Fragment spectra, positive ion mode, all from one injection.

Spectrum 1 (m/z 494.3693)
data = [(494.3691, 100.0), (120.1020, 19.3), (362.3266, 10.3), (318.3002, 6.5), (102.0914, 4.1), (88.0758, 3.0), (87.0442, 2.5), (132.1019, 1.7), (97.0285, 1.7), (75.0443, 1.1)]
Level 4: C25H52NO8+. RT = 8.8 min.
Annotated peaks: 494.3691 C25H52NO8+ (precursor); 362.3266 C20H44NO4+ loss of C5H8O4; 318.3002 C18H40NO3+ loss of C7H12O5; 97.0285 C5H5O2+; 87.0442 C4H7O2+; 75.0443 C3H7O2+

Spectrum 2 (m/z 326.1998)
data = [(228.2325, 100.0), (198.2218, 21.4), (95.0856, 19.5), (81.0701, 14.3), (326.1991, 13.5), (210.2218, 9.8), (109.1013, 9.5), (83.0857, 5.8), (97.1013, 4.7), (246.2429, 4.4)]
Ion C14H32NO5S+, likely [M+H]+ of C14H31NO5S; structure open. Class: Organic sulfuric acids and derivatives. RT = 8.6 min.
Annotated peaks: 326.1991 C14H32NO5S+ (precursor); 246.2429 C14H32NO2+ loss of SO3; 228.2325 C14H30NO+ loss of H2O4S; 198.2218 C13H28N+ loss of CH4O5S; 109.1013 C8H13+; 97.1013 C7H13+; 95.0856 C7H11+; 83.0857 C6H11+; 81.0701 C6H9+

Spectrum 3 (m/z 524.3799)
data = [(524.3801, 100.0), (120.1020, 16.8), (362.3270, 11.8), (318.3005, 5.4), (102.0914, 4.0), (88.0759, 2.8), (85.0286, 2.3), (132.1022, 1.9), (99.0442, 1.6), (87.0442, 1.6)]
Level 4: C26H54NO9+. RT = 8.6 min.
Annotated peaks: 524.3801 C26H54NO9+ (precursor); 362.3270 C20H44NO4+ loss of C6H10O5; 318.3005 C18H40NO3+; 99.0442 C5H7O2+; 87.0442 C4H7O2+; 85.0286 C4H5O2+

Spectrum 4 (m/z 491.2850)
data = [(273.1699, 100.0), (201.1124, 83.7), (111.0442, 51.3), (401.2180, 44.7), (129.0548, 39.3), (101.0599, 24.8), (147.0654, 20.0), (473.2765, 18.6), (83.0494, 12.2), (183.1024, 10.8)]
Composition C24H43O10+; not identified further. Class: Carboxylic acids and derivatives. RT = 8.7 min.
Annotated peaks: 473.2765 C24H41O9+ loss of H2O; 401.2180 C20H33O8+ loss of C4H10O2; 273.1699 C14H25O5+; 201.1124 C10H17O4+; 183.1024 C10H15O3+; 147.0654 C6H11O4+; 129.0548 C6H9O3+; 111.0442 C6H7O2+; 101.0599 C5H9O2+; 83.0494 C5H7O+

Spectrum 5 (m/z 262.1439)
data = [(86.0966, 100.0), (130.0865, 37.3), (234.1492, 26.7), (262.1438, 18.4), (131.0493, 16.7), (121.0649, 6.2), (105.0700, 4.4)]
Composition C15H20NO3+; not identified further. Class: Carboxylic acids and derivatives. RT = 8.2 min.
Annotated peaks: 262.1438 C15H20NO3+ (precursor); 234.1492 C14H20NO2+ loss of CO; 131.0493 C9H7O+ loss of C6H13NO2; 130.0865 C6H12NO2+ loss of C9H8O; 121.0649 C8H9O+ loss of C7H11NO2; 105.0700 C8H9+ loss of C7H11NO3; 86.0966 C5H12N+ loss of C10H8O3

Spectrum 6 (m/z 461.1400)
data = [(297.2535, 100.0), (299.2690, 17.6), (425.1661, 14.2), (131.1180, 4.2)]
Not annotated. RT = 8.3 min

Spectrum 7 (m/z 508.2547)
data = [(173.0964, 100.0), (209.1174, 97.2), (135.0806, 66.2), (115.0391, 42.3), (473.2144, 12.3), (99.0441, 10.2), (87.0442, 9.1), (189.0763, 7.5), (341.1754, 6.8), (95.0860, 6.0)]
Ion C26H38NO9+, likely [M+NH4]+ of C26H34O9; structure open. Class: Benzene and substituted derivatives. RT = 8.3 min.
Annotated peaks: 341.1754 C21H25O4+ loss of C5H13NO5; 209.1174 C12H17O3+; 189.0763 C8H13O5+; 173.0964 C12H13O+; 135.0806 C9H11O+; 115.0391 C5H7O3+; 99.0441 C5H7O2+; 95.0860 C7H11+; 87.0442 C4H7O2+

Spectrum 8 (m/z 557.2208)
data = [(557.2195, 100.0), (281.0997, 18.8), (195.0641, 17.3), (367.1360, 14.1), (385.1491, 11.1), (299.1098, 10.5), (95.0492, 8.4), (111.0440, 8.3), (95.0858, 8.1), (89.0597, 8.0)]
Ion C24H38NaO13+, likely [M+Na]+ of C24H38O13; structure open. Class: Carboxylic acids and derivatives. RT = 8.1 min.
Chance of each structure for C24H38O13 [M+Na]+: 53% CC(O)CC(=O)OC(C)CC(=O)OC(C)CC(=O)OC(C)CC(=O)OC(C)CC(=O)OC(C)CC(=O)O; 47% other
Annotated peaks: 557.2195 C24H38NaO13+ (precursor); 385.1491 C18H25O9+ loss of C6H13NaO4; 367.1360 C16H24NaO8+ loss of C8H14O5; 299.1098 C12H20NaO7+; 281.0997 C12H18NaO6+; 111.0440 C6H7O2+; 95.0858 C7H11+; 95.0492 C6H7O+; 89.0597 C4H9O2+

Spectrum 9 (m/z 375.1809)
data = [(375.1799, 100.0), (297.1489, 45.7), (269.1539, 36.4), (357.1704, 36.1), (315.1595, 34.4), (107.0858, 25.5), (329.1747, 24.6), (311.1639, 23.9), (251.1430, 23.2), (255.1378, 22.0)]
Composition C21H27O6+; not identified further. RT = 7.9 min.
Annotated peaks: 375.1799 C21H27O6+ (precursor); 357.1704 C21H25O5+ loss of H2O; 329.1747 C20H25O4+ loss of CH2O2; 315.1595 C19H23O4+ loss of C2H4O2; 311.1639 C20H23O3+ loss of CH2O2 + H2O; 297.1489 C19H21O3+ loss of C2H6O3; 269.1539 C18H21O2+ loss of C3H6O4; 255.1378 C17H19O2+ loss of C4H8O4; 251.1430 C18H19O+ loss of C3H8O5; 107.0858 C8H11+

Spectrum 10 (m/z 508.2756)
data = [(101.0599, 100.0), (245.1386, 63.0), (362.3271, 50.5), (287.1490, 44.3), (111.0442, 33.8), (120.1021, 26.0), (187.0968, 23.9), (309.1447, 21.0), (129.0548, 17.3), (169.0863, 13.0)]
Composition C23H42NO11+; not identified further. RT = 8.9 min.
Annotated peaks: 287.1490 C14H23O6+; 245.1386 C12H21O5+; 187.0968 C9H15O4+; 169.0863 C9H13O3+; 129.0548 C6H9O3+; 111.0442 C6H7O2+; 101.0599 C5H9O2+

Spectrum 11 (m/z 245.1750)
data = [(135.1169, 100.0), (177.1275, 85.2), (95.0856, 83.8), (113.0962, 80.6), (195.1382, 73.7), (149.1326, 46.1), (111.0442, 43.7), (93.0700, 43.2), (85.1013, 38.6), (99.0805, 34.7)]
Ion C13H25O4+, likely [M+H]+ of C13H24O4; structure open. RT = 8.1 min.
Annotated peaks: 195.1382 C12H19O2+ loss of CH6O2; 177.1275 C12H17O+ loss of CH8O3; 149.1326 C11H17+ loss of C2H8O4; 135.1169 C10H15+ loss of C3H10O4; 113.0962 C7H13O+ loss of C6H12O3; 111.0442 C6H7O2+ loss of C7H18O2; 99.0805 C6H11O+ loss of C7H14O3; 95.0856 C7H11+ loss of C6H14O4; 93.0700 C7H9+ loss of C6H16O4; 85.1013 C6H13+ loss of C7H12O4

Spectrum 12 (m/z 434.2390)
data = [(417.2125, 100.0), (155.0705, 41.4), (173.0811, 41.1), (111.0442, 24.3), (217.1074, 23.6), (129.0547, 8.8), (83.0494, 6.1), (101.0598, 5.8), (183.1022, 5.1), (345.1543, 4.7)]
Ion C20H36NO9+, likely [M+NH4]+ of C20H32O9; structure open. RT = 8.8 min.
Chance of each structure for C20H32O9 [M+NH4]+: 15% O=C1CCCCC(=O)OCCOCCOC(=O)CCCCC(=O)OCCCCO1 (in silico); 85% other
Annotated peaks: 417.2125 C20H33O9+ loss of NH3; 345.1543 C16H25O8+ loss of C4H11NO; 217.1074 C10H17O5+; 183.1022 C10H15O3+; 173.0811 C8H13O4+; 155.0705 C8H11O3+; 129.0547 C6H9O3+; 111.0442 C6H7O2+; 101.0598 C5H9O2+; 83.0494 C5H7O+

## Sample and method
Source given for the study: environmental samples
Acquired on: Q Exactive
Study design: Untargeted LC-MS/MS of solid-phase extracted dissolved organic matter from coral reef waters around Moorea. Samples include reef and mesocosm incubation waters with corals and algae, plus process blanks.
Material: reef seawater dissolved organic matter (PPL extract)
Setting: coral reef, Moorea
Extract: solid-phase extraction (PPL)
Project: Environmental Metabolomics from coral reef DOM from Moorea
